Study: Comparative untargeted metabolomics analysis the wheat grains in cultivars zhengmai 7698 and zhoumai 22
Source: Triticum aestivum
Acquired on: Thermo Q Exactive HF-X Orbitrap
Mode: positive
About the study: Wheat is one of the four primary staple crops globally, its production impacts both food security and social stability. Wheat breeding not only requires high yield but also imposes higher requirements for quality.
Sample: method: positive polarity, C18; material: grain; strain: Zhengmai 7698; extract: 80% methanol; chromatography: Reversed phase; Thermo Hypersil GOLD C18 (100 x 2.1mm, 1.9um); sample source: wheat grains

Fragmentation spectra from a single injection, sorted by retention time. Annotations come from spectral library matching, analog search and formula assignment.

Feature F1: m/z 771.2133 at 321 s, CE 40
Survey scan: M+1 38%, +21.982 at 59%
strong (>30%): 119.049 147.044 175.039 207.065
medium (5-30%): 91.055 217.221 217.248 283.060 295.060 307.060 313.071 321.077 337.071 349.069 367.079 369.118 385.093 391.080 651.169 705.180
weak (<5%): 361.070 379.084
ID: Composition C37H39O18+; not identified further. Likely class: Flavonoids.
Assigned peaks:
  705.180 C36H33O15+ (CH6O3 lost)
  385.093 C20H17O8+
  379.084 C21H15O7+
  369.118 C17H21O9+
  361.070 C21H13O6+
  337.071 C19H13O6+
  321.077 C19H13O5+
  313.071 C17H13O6+
  307.060 C18H11O5+
  295.060 C17H11O5+
  283.060 C16H11O5+
  207.065 C11H11O4+
  175.039 C10H7O3+
  147.044 C9H7O2+
  119.049 C8H7O+
  91.055 C7H7+

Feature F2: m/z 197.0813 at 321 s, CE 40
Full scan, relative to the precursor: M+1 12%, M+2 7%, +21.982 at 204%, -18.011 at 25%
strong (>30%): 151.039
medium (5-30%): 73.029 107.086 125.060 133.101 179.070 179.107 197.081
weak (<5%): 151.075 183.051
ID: Composition C10H13O4+; not identified further.
Assigned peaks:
  197.081 C10H13O4+ (precursor)
  179.070 C10H11O3+ (H2O lost)
  151.075 C9H11O2+ (CH2O2 lost)
  151.039 C8H7O3+ (C2H6O lost)
  125.060 C7H9O2+ (C3H4O2 lost)
  107.086 C8H11+ (C2H2O4 lost)
  73.029 C3H5O2+ (C7H8O2 lost)

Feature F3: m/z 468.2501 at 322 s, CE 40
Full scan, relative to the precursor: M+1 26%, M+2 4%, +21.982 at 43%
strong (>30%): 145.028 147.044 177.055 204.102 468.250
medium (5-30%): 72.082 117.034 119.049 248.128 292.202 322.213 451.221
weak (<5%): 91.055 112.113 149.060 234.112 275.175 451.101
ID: Composition C26H34N3O5+; not identified further.
Assigned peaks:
  468.250 C26H34N3O5+ (precursor)
  322.213 C17H28N3O3+ (C9H6O2 lost)
  292.202 C16H26N3O2+ (C10H8O3 lost)
  248.128 C14H18NO3+
  204.102 C12H14NO2+
  177.055 C10H9O3+
  149.060 C9H9O2+
  147.044 C9H7O2+
  145.028 C9H5O2+
  119.049 C8H7O+
  117.034 C8H5O+
  112.113 C7H14N+
  91.055 C7H7+
  72.082 C4H10N+

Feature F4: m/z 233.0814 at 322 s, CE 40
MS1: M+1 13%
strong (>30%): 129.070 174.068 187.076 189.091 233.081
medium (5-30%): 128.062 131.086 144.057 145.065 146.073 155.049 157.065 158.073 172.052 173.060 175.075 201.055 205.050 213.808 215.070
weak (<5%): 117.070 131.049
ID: Composition C13H13O4+; not identified further.
Assigned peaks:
  233.081 C13H13O4+ (precursor)
  215.070 C13H11O3+ (H2O lost)
  205.050 C11H9O4+ (C2H4 lost)
  201.055 C12H9O3+ (CH4O lost)
  189.091 C12H13O2+ (CO2 lost)
  187.076 C12H11O2+ (CH2O2 lost)
  175.075 C11H11O2+ (C2H2O2 lost)
  174.068 C11H10O2+•
  173.060 C11H9O2+ (C2H4O2 lost)
  172.052 C11H8O2+•
  158.073 C11H10O+•
  157.065 C11H9O+ (C2H4O3 lost)
  155.049 C11H7O+ (C2H6O3 lost)
  145.065 C10H9O+ (C3H4O3 lost)
  131.086 C10H11+ (C3H2O4 lost)
  131.049 C9H7O+ (C4H6O3 lost)
  129.070 C10H9+ (C3H4O4 lost)
  128.062 C10H8+•
  117.070 C9H9+ (C4H4O4 lost)

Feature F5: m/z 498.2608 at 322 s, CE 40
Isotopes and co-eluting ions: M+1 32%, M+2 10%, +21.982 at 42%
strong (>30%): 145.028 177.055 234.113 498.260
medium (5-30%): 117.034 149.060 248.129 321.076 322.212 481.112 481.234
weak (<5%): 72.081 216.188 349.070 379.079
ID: Formula C27H35N3O6, ion [M+H]+. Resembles Di-feruloyl-spermidine (COc1cc(C=CC(=O)NCCCCNCCCNC(=O)C=Cc2ccc(O)c(OC)c2)ccc1O) but not peak for peak; possibly an isomer.
Assigned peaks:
  498.260 C27H36N3O6+ (precursor)
  322.212 C17H28N3O3+ (C10H8O3 lost)
  234.113 C13H16NO3+
  177.055 C10H9O3+
  145.028 C9H5O2+

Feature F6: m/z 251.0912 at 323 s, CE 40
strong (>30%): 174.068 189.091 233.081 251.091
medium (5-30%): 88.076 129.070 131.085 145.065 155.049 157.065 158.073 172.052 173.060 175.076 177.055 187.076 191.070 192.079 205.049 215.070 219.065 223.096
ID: Likely formula C13H14O5 ([M+H]+, ion C13H15O5+).
Assigned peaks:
  251.091 C13H15O5+ (precursor)
  233.081 C13H13O4+ (H2O lost)
  215.070 C13H11O3+ (2 H2O lost)
  205.049 C11H9O4+ (C2H6O lost)
  189.091 C12H13O2+ (CH2O3 lost)
  187.076 C12H11O2+ (CH2O2 + H2O lost)
  177.055 C10H9O3+ (C3H6O2 lost)
  175.076 C11H11O2+ (C2H4O3 lost)
  174.068 C11H10O2+•
  173.060 C11H9O2+ (C2H6O3 lost)
  157.065 C11H9O+ (C2H6O4 lost)
  155.049 C11H7O+ (C2H8O4 lost)
  145.065 C10H9O+ (C3H6O4 lost)
  131.085 C10H11+ (C3H4O5 lost)
  129.070 C10H9+ (C3H6O5 lost)
Candidates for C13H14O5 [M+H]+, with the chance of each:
  Citrinin, CC1=C2C(=COC(C)C2C)C(=O)C(C(=O)O)=C1O (0.06)
  Clearanol H, C=C1OC(=O)c2c(O)cc(OC)c(CO)c2C1C (0.04)
  something else (0.90)

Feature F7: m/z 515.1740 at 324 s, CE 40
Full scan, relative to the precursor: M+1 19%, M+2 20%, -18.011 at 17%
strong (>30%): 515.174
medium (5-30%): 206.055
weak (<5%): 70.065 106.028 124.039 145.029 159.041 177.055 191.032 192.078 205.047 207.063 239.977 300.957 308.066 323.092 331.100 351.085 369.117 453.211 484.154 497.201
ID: Likely formula C21H32O13 ([M+Na]+, ion C21H32NaO13+).
Assigned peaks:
  515.174 C21H32NaO13+ (precursor)
  369.117 C15H22NaO9+ (C6H10O4 lost)
  331.100 C12H20NaO9+ (C9H12O4 lost)
  207.063 C9H12NaO4+
  206.055 C9H11NaO4+•
  205.047 C9H10NaO4+
  192.078 C11H12O3+•
  191.032 C8H8NaO4+
  177.055 C10H9O3+
  145.029 C9H5O2+

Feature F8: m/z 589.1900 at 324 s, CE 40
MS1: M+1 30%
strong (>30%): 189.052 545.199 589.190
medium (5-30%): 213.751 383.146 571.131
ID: Likely formula C27H34O13 ([M+Na]+, ion C27H34NaO13+).
Assigned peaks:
  589.190 C27H34NaO13+ (precursor)
  545.199 C26H34NaO11+ (CO2 lost)
  383.146 C20H24NaO6+
  189.052 C9H10NaO3+

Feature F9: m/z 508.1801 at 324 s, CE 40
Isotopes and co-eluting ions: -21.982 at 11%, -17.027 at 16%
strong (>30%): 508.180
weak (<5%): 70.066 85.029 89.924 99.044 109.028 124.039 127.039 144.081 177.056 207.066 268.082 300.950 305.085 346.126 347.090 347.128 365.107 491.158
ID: Likely formula C22H31NO11 ([M+Na]+, ion C22H31NNaO11+).
Assigned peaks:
  508.180 C22H31NNaO11+ (precursor)
  365.107 C12H22NaO11+ (C10H9N lost)
  346.126 C16H21NNaO6+ (C6H10O5 lost)
  305.085 C10H18NaO9+
  268.082 C12H14NO6+
  207.066 C11H11O4+
  177.056 C10H9O3+
  144.081 C10H10N+
  127.039 C6H7O3+
  124.039 C6H6NO2+
  109.028 C6H5O2+
  99.044 C5H7O2+
  85.029 C4H5O2+
  70.066 C4H8N+
Candidates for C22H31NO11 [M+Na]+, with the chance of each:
  OCC1OC(OCC2OC(OCCc3c[nH]c4ccccc34)C(O)C(O)C2O)C(O)C(O)C1O (in silico) (0.15)
  OCC1OC(OC2C(CO)OC(OCCc3c[nH]c4ccccc34)C(O)C2O)C(O)C(O)C1O (in silico) (0.03)
  something else (0.82)

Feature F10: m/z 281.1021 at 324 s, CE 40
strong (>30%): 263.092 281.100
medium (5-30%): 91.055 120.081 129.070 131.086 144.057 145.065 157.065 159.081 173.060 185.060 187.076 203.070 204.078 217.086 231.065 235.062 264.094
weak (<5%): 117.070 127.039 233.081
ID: Likely formula C14H16O6 ([M+H]+, ion C14H17O6+).
Assigned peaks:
  281.100 C14H17O6+ (precursor)
  263.092 C14H15O5+ (H2O lost)
  235.062 C12H11O5+ (C2H6O lost)
  233.081 C13H13O4+ (CH4O2 lost)
  231.065 C13H11O4+ (CH6O2 lost)
  217.086 C13H13O3+ (CH2O2 + H2O lost)
  204.078 C12H12O3+•
  203.070 C12H11O3+ (C2H6O3 lost)
  187.076 C12H11O2+ (C2H6O4 lost)
  185.060 C12H9O2+ (C2H8O4 lost)
  173.060 C11H9O2+ (C3H8O4 lost)
  159.081 C11H11O+ (C3H6O5 lost)
  157.065 C11H9O+ (C3H8O5 lost)
  145.065 C10H9O+ (C4H8O5 lost)
  131.086 C10H11+ (C4H6O6 lost)
  129.070 C10H9+ (C4H8O6 lost)
  127.039 C6H7O3+ (C8H10O3 lost)
  117.070 C9H9+ (C5H8O6 lost)
  91.055 C7H7+ (C7H10O6 lost)

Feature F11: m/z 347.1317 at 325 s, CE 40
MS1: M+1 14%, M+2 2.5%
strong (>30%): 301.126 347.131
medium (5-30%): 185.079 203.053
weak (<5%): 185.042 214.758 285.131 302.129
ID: Likely formula C13H24O9 ([M+Na]+, ion C13H24NaO9+).
Assigned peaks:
  347.131 C13H24NaO9+ (precursor)
  301.126 C12H22NaO7+ (CH2O2 lost)
  285.131 C12H22NaO6+ (CH2O3 lost)
  203.053 C6H12NaO6+ (C7H12O3 lost)
  185.079 C7H14NaO4+ (C6H10O5 lost)
  185.042 C6H10NaO5+ (C7H14O4 lost)
Candidates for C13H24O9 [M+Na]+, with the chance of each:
  O=C(O)C(O)CCCCCOC1OC(CO)C(O)C(O)C1O (in silico) (0.11)
  something else (0.89)

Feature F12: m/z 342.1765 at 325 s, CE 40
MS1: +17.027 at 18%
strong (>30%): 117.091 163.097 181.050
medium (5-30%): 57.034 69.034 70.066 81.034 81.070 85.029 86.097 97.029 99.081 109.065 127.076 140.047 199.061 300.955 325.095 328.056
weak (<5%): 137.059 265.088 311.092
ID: Likely formula C13H24O9 ([M+NH4]+, ion C13H28NO9+). This ion alone may not settle the call.
Assigned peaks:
  181.050 C9H9O4+ (C4H19NO5 lost)
  163.097 C7H15O4+ (C6H13NO5 lost)
  137.059 C8H9O2+
  127.076 C7H11O2+
  117.091 C6H13O2+
  109.065 C7H9O+
  99.081 C6H11O+
  97.029 C5H5O2+
  85.029 C4H5O2+
  81.070 C6H9+
  81.034 C5H5O+
  69.034 C4H5O+
  57.034 C3H5O+

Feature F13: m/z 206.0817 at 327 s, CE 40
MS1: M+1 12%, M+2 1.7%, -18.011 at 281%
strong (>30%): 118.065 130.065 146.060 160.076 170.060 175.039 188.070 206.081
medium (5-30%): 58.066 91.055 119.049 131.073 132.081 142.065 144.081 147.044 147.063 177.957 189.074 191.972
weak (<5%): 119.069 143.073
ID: C11H11NO3, seen as [M+H]+. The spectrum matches Indolelactic acid, O=C(O)C(O)Cc1c[nH]c2ccccc12 (MSI level 2).
Assigned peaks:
  206.081 C11H12NO3+ (precursor)
  188.070 C11H10NO2+ (H2O lost)
  170.060 C11H8NO+ (2 H2O lost)
  160.076 C10H10NO+ (CH2O2 lost)
  146.060 C9H8NO+ (C2H4O2 lost)
  144.081 C10H10N+ (CH2O3 lost)
  142.065 C10H8N+ (CH2O2 + H2O lost)
  132.081 C9H10N+ from *Cc1c[nH]c2ccccc12
  130.065 C9H8N+ indolylmethyl (quinolinium)
  118.065 C8H8N+ from *c1c[nH]c2ccccc12

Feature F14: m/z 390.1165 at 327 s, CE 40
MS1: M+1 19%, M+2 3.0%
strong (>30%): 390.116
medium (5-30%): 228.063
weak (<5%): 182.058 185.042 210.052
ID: Likely formula C17H21NO8 ([M+Na]+, ion C17H21NNaO8+).
Assigned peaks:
  390.116 C17H21NNaO8+ (precursor)
  228.063 C11H11NNaO3+ (C6H10O5 lost)
  210.052 C11H9NNaO2+ (C6H12O6 lost)
  185.042 C6H10NaO5+
  182.058 C10H9NNaO+
Candidates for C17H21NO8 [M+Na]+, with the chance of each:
  O=C(O)C(Cc1c[nH]c2ccccc12)OC1OC(CO)C(O)C(O)C1O (in silico) (0.17)
  something else (0.83)

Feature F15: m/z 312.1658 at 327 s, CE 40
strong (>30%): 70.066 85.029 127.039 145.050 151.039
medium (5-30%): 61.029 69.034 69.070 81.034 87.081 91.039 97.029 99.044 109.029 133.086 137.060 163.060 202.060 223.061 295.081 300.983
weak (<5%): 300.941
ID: Composition C12H26NO8+; not identified further.
Assigned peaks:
  163.060 C6H11O5+ (C6H15NO3 lost)
  151.039 C8H7O3+ (C4H19NO5 lost)
  145.050 C6H9O4+ (C6H17NO4 lost)
  137.060 C8H9O2+ (C4H17NO6 lost)
  133.086 C6H13O3+ (C6H13NO5 lost)
  127.039 C6H7O3+ (C6H19NO5 lost)
  109.029 C6H5O2+
  99.044 C5H7O2+
  97.029 C5H5O2+
  91.039 C3H7O3+
  87.081 C5H11O+
  85.029 C4H5O2+
  81.034 C5H5O+
  69.070 C5H9+
  69.034 C4H5O+
  61.029 C2H5O2+

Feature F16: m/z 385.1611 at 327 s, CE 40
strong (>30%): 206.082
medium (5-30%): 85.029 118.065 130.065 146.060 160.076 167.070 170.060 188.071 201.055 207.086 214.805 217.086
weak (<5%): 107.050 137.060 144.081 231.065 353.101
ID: Likely formula C17H21NO8 ([M+NH4]+, ion C17H25N2O8+).
Assigned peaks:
  217.086 C13H13O3+ (C4H12N2O5 lost)
  206.082 C11H12NO3+ (C6H13NO5 lost)
  201.055 C12H9O3+ (C5H16N2O5 lost)
  188.071 C11H10NO2+ (C6H15NO6 lost)
  170.060 C11H8NO+
  167.070 C9H11O3+
  160.076 C10H10NO+
  146.060 C9H8NO+
  144.081 C10H10N+
  137.060 C8H9O2+
  130.065 C9H8N+
  118.065 C8H8N+
  107.050 C7H7O+
  85.029 C4H5O2+
Candidates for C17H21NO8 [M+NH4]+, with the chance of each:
  O=C(O)C(Cc1c[nH]c2ccccc12)OC1OC(CO)C(O)C(O)C1O (in silico) (0.12)
  something else (0.88)

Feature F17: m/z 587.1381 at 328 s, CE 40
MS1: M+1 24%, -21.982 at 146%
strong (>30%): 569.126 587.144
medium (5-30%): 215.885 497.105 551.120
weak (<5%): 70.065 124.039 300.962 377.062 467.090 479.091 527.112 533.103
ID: Not annotated.

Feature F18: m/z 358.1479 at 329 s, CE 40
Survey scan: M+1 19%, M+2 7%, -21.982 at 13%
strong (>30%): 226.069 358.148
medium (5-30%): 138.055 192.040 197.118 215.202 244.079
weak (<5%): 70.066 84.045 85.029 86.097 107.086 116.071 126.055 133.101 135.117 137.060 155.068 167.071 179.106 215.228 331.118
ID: Likely formula C14H25NO8 ([M+Na]+, ion C14H25NNaO8+).
Assigned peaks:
  358.148 C14H25NNaO8+ (precursor)
  244.079 C8H15NNaO6+ (C6H10O2 lost)
  226.069 C8H13NNaO5+ (C6H12O3 lost)
  197.118 C11H17O3+ (C3H8NNaO5 lost)
  179.106 C11H15O2+ (C3H10NNaO6 lost)
  167.071 C9H11O3+ (C5H14NNaO5 lost)
  155.068 C6H12NaO3+
  138.055 C7H8NO2+
  137.060 C8H9O2+
  135.117 C10H15+
  133.101 C10H13+
  126.055 C6H8NO2+
  116.071 C5H10NO2+
  107.086 C8H11+
  86.097 C5H12N+
  85.029 C4H5O2+
  84.045 C4H6NO+
  70.066 C4H8N+

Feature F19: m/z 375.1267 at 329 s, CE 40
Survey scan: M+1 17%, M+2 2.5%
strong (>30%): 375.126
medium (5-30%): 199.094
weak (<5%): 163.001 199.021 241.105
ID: Likely formula C14H24O10 ([M+Na]+, ion C14H24NaO10+).
Assigned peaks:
  375.126 C14H24NaO10+ (precursor)
  241.105 C10H18NaO5+ (C4H6O5 lost)
  199.094 C8H16NaO4+ (C6H8O6 lost)
  199.021 C6H8NaO6+ (C8H16O4 lost)

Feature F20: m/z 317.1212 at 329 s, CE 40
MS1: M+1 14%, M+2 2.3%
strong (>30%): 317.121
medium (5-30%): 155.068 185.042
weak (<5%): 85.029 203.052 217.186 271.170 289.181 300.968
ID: Likely formula C12H22O8 ([M+Na]+, ion C12H22NaO8+).
Assigned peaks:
  317.121 C12H22NaO8+ (precursor)
  203.052 C6H12NaO6+ (C6H10O2 lost)
  185.042 C6H10NaO5+ (C6H12O3 lost)
  155.068 C6H12NaO3+ (C6H10O5 lost)
  85.029 C4H5O2+

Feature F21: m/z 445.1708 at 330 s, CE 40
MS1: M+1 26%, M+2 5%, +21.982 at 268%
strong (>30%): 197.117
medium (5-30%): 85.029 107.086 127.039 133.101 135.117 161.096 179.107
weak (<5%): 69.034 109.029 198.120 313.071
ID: Likely formula C20H28O11 ([M+H]+, ion C20H29O11+).
Assigned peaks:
  313.071 C17H13O6+ (C3H16O5 lost)
  197.117 C11H17O3+
  179.107 C11H15O2+
  161.096 C11H13O+
  135.117 C10H15+
  133.101 C10H13+
  127.039 C6H7O3+
  109.029 C6H5O2+
  107.086 C8H11+
  85.029 C4H5O2+
  69.034 C4H5O+
Candidates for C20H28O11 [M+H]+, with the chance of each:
  CC1(C)CC(OC2OC(COC(=O)CC(=O)O)C(O)C(O)C2O)CC2(C)OC(=O)C=C12 (in silico) (0.11)
  something else (0.89)

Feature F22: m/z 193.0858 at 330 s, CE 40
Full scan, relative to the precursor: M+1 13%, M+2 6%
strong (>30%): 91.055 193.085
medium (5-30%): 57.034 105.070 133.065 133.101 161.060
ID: Composition C11H13O3+; not identified further.
Assigned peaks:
  193.085 C11H13O3+ (precursor)
  161.060 C10H9O2+ (CH4O lost)
  133.065 C9H9O+ (C2H4O2 lost)
  105.070 C8H9+ (C3H4O3 lost)
  91.055 C7H7+ (C4H6O3 lost)
  57.034 C3H5O+ (C8H8O2 lost)

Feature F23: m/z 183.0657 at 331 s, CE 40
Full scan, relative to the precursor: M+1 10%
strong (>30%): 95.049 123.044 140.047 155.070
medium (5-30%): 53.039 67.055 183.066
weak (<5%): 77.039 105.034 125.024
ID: Neutral formula C9H10O4 ([M+H]+); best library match Syringaldehyde, SMILES COc1cc(C=O)cc(OC)c1O.
Assigned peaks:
  183.066 C9H11O4+ (precursor)
  155.070 C8H11O3+ (CO lost)
  140.047 C7H8O3+•
  125.024 C6H5O3+ (C3H6O lost)
  123.044 C7H7O2+ (C2H4O2 lost)
  95.049 C6H7O+ (C3H4O3 lost)
  77.039 C6H5+ phenyl
  67.055 C5H7+ (C4H4O4 lost)
  53.039 C4H5+ (C5H6O4 lost)

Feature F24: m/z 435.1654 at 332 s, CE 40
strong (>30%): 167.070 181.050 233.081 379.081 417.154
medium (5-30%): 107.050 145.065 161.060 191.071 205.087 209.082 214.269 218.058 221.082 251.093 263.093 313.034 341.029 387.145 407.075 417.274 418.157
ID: Likely formula C22H26O9 ([M+H]+, ion C22H27O9+).
Assigned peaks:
  417.154 C22H25O8+ (H2O lost)
  387.145 C21H23O7+ (CH4O2 lost)
  263.093 C14H15O5+ (C8H12O4 lost)
  251.093 C13H15O5+ (C9H12O4 lost)
  233.081 C13H13O4+
  221.082 C12H13O4+
  218.058 C12H10O4+•
  209.082 C11H13O4+
  205.087 C12H13O3+
  191.071 C11H11O3+
  181.050 C9H9O4+
  167.070 C9H11O3+
  161.060 C10H9O2+
  145.065 C10H9O+
  107.050 C7H7O+
Candidates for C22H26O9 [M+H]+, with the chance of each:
  Ciwujiatone, COc1cc(C(=O)C2COC(c3cc(OC)c(O)c(OC)c3)C2CO)cc(OC)c1O (0.45)
  COc1cc(C2OCC3C2COC3(O)c2cc(OC)c(O)c(OC)c2)cc(OC)c1O (in silico) (0.03)
  something else (0.52)

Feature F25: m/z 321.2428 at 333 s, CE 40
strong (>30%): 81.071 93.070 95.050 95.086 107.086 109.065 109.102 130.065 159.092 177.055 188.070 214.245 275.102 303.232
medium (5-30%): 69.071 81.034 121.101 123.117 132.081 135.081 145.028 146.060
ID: Composition C20H33O3+; not identified further.
Assigned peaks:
  303.232 C20H31O2+ (H2O lost)
  135.081 C9H11O+ (C11H22O2 lost)
  123.117 C9H15+ (C11H18O3 lost)
  121.101 C9H13+
  109.102 C8H13+
  109.065 C7H9O+
  107.086 C8H11+
  95.086 C7H11+
  95.050 C6H7O+
  93.070 C7H9+
  81.071 C6H9+
  81.034 C5H5O+
  69.071 C5H9+
